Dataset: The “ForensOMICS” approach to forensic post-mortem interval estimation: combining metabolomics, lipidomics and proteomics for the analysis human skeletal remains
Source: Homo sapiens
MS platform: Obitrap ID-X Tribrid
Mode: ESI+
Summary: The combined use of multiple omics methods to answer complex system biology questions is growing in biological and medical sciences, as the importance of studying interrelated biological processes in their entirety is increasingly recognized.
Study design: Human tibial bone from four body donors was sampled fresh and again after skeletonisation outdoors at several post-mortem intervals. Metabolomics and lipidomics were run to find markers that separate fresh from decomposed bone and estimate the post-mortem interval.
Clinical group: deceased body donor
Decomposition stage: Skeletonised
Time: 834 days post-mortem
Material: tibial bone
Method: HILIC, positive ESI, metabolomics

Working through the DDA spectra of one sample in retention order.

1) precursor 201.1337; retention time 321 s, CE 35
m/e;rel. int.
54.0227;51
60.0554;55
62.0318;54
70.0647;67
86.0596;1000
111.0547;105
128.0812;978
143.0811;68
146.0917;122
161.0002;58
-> Ion formula C8H17N4O2+; adduct and structure open. Confidence 0.99.
Peaks:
- 70.0647 C4H8N+ loss of C4H9N3O2
- 86.0596 C4H8NO+ loss of C4H9N3O
- 111.0547 C5H7N2O+ loss of C3H10N2O
- 128.0812 C5H10N3O+ loss of C3H7NO
- 143.0811 C6H11N2O2+ loss of C2H6N2
- 146.0917 C5H12N3O2+ loss of C3H5N

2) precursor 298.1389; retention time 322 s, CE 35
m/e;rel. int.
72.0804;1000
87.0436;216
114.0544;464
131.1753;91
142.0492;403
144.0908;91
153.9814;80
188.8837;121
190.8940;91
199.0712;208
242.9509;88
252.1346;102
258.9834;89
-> Ion formula C13H20N3O5+; adduct and structure open. Confidence 0.97.
Peaks:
- 72.0804 C4H10N+
- 87.0436 C4H7O2+
- 114.0544 C5H8NO2+ loss of C8H12N2O3
- 142.0492 C6H8NO3+ loss of C7H12N2O2
- 199.0712 C8H11N2O4+ loss of C5H9NO

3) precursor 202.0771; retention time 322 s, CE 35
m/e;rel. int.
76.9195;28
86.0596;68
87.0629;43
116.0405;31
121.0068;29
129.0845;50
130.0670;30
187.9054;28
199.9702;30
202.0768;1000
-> No annotation.

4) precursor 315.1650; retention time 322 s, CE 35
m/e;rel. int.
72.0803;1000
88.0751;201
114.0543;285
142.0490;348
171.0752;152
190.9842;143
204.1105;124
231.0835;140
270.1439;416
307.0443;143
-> Ion formula C13H23N4O5+; adduct and structure open. Confidence 0.99.
Peaks:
- 72.0803 C4H10N+
- 88.0751 C4H10NO+
- 114.0543 C5H8NO2+
- 142.0490 C6H8NO3+ loss of C7H15N3O2
- 171.0752 C7H11N2O3+ loss of C6H12N2O2
- 231.0835 C8H13N3O5+•
- 270.1439 C12H20N3O4+ loss of CH3NO

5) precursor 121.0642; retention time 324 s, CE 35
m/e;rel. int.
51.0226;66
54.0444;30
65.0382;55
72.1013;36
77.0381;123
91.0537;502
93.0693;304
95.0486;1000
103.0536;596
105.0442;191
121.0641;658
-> Ion formula C8H9O+; adduct and structure open. Confidence 1.00.
Peaks:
- 51.0226 C4H3+ loss of C4H6O
- 65.0382 C5H5+ loss of C3H4O
- 77.0381 C6H5+ loss of C2H4O
- 91.0537 C7H7+ loss of CH2O
- 93.0693 C7H9+ loss of CO
- 95.0486 C6H7O+ loss of C2H2
- 103.0536 C8H7+ loss of H2O
- 121.0641 C8H9O+ (precursor)

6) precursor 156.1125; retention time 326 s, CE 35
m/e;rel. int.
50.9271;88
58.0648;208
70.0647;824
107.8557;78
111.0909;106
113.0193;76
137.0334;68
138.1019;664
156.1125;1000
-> C7H14N3O+; most likely C7H13N3O as [M+H]+. No structure assigned. Confidence 0.80.
Peaks:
- 58.0648 C3H8N+ loss of C4H6N2O
- 70.0647 C4H8N+ loss of C3H6N2O
- 111.0909 C6H11N2+ loss of CH3NO
- 138.1019 C7H12N3+ loss of H2O
- 156.1125 C7H14N3O+ (precursor)

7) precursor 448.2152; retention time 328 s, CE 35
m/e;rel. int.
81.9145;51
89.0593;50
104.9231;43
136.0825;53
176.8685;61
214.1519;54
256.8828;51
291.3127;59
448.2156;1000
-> Unknown.

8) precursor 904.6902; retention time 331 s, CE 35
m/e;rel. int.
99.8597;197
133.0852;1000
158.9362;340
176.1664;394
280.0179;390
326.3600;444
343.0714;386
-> No annotation.

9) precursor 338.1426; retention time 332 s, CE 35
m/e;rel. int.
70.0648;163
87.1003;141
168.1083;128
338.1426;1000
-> Ion formula C12H21N5NaO5+; adduct and structure open. Another ion of the same compound would help confirm this. Confidence 0.91.
Peaks:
- 70.0648 C4H8N+
- 338.1426 C12H21N5NaO5+ (precursor)

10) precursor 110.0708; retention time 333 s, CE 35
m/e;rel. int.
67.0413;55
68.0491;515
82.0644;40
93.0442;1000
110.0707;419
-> C5H8N3+; most likely C5H7N3 as [M+H]+. No structure assigned. Confidence 1.00.
Structure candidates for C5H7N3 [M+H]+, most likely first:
- Brunfelsamidine (Pyrrole-3-carboxamidine), NC(N)=C1C=CN=C1, p=35%
- pyrrole-1-carboximidamide, N=C(N)n1cccc1, p=6%
- 5-imino-4-methylpyrrol-2-amine, CC1=CC(N)=NC1=N, p=6%
- NC(N)=C1C=CC=N1 (in silico), p=3%
- something else, p=50%
Peaks:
- 68.0491 C4H6N+ loss of CH2N2
- 93.0442 C5H5N2+ loss of NH3
- 110.0707 C5H8N3+ (precursor)

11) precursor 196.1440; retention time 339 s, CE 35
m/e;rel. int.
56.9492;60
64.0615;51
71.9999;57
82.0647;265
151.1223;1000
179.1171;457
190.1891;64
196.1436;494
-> C10H18N3O+; most likely C10H17N3O as [M+H]+. No structure assigned. Confidence 0.77.
Structure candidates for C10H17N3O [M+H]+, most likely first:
- 1-(4-cyanobutyl)pyrrolidine-2-carboxamide, N#CCCCCN1CCCC1C(N)=O, p=12%
- something else, p=88%
Peaks:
- 82.0647 C5H8N+ loss of C5H10N2O
- 151.1223 C9H15N2+ loss of CH3NO
- 179.1171 C10H15N2O+ loss of NH3
- 196.1436 C10H18N3O+ (precursor)

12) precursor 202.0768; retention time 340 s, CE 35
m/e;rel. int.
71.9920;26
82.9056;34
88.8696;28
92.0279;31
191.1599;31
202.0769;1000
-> Unassigned.

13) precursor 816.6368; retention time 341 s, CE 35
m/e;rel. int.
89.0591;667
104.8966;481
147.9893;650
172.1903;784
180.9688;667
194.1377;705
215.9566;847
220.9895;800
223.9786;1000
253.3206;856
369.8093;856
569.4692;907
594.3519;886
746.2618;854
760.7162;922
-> No confident match or formula.

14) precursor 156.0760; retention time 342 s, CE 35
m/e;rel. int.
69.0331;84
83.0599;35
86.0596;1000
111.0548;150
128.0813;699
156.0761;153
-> Ion formula C6H10N3O2+; adduct and structure open. Confidence 1.00.
Peaks:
- 69.0331 C4H5O+ loss of C2H5N3O
- 86.0596 C4H8NO+ loss of C2H2N2O
- 111.0548 C5H7N2O+ loss of CH3NO
- 128.0813 C5H10N3O+ loss of CO
- 156.0761 C6H10N3O2+ (precursor)

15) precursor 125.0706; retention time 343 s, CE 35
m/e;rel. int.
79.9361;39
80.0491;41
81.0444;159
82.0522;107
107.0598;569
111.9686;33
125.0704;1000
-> C6H9N2O+; most likely C6H8N2O as [M+H]+. No structure assigned. Confidence 0.96.
Structure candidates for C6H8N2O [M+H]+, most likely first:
- 6,7-dihydro-5H-pyrrolo[1,2-a]imidazol-6-ol, OC1Cc2nccn2C1, p=27%
- 3-(1H-imidazol-5-yl)prop-1-en-1-ol, OC=CCc1cnc[nH]1, p=8%
- something else, p=65%
Peaks:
- 80.0491 C5H6N+ loss of CH3NO
- 81.0444 C4H5N2+ loss of C2H4O
- 107.0598 C6H7N2+ loss of H2O
- 125.0704 C6H9N2O+ (precursor)

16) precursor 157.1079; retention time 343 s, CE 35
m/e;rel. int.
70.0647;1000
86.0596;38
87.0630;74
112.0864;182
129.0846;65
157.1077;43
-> Ion formula C6H13N4O+; adduct and structure open. Class: Carboxylic acids and derivatives. Confidence 1.00.
Structure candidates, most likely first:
- Arginine, NC(N)=NCCCC(N)C(=O)O as [M+H-H2O]+, p=30%
- 1-carbamimidoylpyrrolidine-2-carboxamide, N=C(N)N1CCCC1C(N)=O as [M+H]+, p=8%
- 2-(2-oxopiperidin-3-yl)guanidine, NC(N)=NC1CCCNC1=O as [M+H]+, p=6%
- 3-amino-2-oxopiperidine-1-carboximidamide, N=C(N)N1CCCC(N)C1=O as [M+H]+, p=5%
- something else, p=51%
Peaks:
- 70.0647 C4H8N+ loss of C2H5N3O
- 112.0864 C5H10N3+ loss of CH3NO
- 157.1077 C6H13N4O+ (precursor)

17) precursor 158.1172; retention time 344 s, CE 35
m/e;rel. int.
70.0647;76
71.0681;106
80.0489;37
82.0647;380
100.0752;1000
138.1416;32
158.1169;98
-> C8H16NO2+; most likely C8H15NO2 as [M+H]+. No structure assigned. Confidence 0.99.
Peaks:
- 70.0647 C4H8N+ loss of C4H8O2
- 82.0647 C5H8N+ loss of C3H8O2
- 100.0752 C5H10NO+ loss of C3H6O
- 158.1169 C8H16NO2+ (precursor)

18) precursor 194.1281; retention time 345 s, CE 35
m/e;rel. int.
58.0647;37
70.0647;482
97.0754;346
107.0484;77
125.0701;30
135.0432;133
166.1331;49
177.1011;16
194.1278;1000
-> Ion formula C10H16N3O+; adduct and structure open. Confidence 0.95.
Peaks:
- 58.0647 C3H8N+ loss of C7H8N2O
- 70.0647 C4H8N+ loss of C6H8N2O
- 97.0754 C5H9N2+ loss of C5H7NO
- 107.0484 C7H7O+ loss of C3H9N3
- 125.0701 C6H9N2O+ loss of C4H7N
- 166.1331 C9H16N3+ loss of CO
- 194.1278 C10H16N3O+ (precursor)

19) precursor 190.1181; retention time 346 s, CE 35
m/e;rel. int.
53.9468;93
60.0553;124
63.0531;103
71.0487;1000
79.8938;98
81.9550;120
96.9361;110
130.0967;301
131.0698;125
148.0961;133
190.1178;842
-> C7H16N3O3+; most likely C7H15N3O3 as [M+H]+. No structure assigned. Confidence 0.96.
Structure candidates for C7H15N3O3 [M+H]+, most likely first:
- COC(=O)C(O)CCCNC(=N)N (in silico), p=15%
- CC(=O)OC(CO)CCNC(=N)N (in silico), p=3%
- something else, p=82%
Peaks:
- 71.0487 C4H7O+ loss of C3H9N3O2
- 130.0967 C5H12N3O+ loss of C2H4O2
- 131.0698 C6H11O3+ loss of CH5N3
- 148.0961 C6H14NO3+ loss of CH2N2
- 190.1178 C7H16N3O3+ (precursor)

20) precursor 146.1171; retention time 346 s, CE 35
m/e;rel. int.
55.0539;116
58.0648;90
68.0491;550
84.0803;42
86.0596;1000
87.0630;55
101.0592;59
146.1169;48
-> Ion formula C7H16NO2+; adduct and structure open. Confidence 1.00.
Peaks:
- 55.0539 C4H7+ loss of C3H9NO2
- 58.0648 C3H8N+ loss of C4H8O2
- 68.0491 C4H6N+ loss of C3H10O2
- 84.0803 C5H10N+ loss of C2H6O2
- 86.0596 C4H8NO+ loss of C3H8O
- 101.0592 C5H9O2+ loss of C2H7N
- 146.1169 C7H16NO2+ (precursor)

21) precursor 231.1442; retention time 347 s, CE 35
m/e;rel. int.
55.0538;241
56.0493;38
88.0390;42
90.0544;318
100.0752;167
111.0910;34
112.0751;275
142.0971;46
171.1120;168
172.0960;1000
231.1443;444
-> Ion formula C9H19N4O3+; adduct and structure open. Class: Carboxylic acids and derivatives. Confidence 1.00.
Peaks:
- 55.0538 C4H7+ loss of C5H12N4O3
- 88.0390 C3H6NO2+ loss of C6H13N3O
- 90.0544 C3H8NO2+ loss of C6H11N3O
- 100.0752 C5H10NO+ loss of C4H9N3O2
- 112.0751 C6H10NO+ loss of C3H9N3O2
- 142.0971 C6H12N3O+ loss of C3H7NO2
- 171.1120 C8H15N2O2+ loss of CH4N2O
- 172.0960 C8H14NO3+ loss of CH5N3
- 231.1443 C9H19N4O3+ (precursor)

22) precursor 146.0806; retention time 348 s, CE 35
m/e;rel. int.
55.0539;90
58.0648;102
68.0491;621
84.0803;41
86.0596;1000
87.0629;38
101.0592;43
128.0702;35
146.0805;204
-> C6H12NO3+; most likely C6H11NO3 as [M+H]+. No structure assigned. Confidence 0.99.
Structure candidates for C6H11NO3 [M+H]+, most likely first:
- COC(=O)C1CC(O)CN1, p=43%
- something else, p=57%
Peaks:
- 55.0539 C4H7+ loss of C2H5NO3
- 58.0648 C3H8N+ loss of C3H4O3
- 68.0491 C4H6N+ loss of C2H6O3
- 84.0803 C5H10N+ loss of CH2O3
- 86.0596 C4H8NO+ loss of C2H4O2
- 101.0592 C5H9O2+ loss of CH3NO
- 146.0805 C6H12NO3+ (precursor)
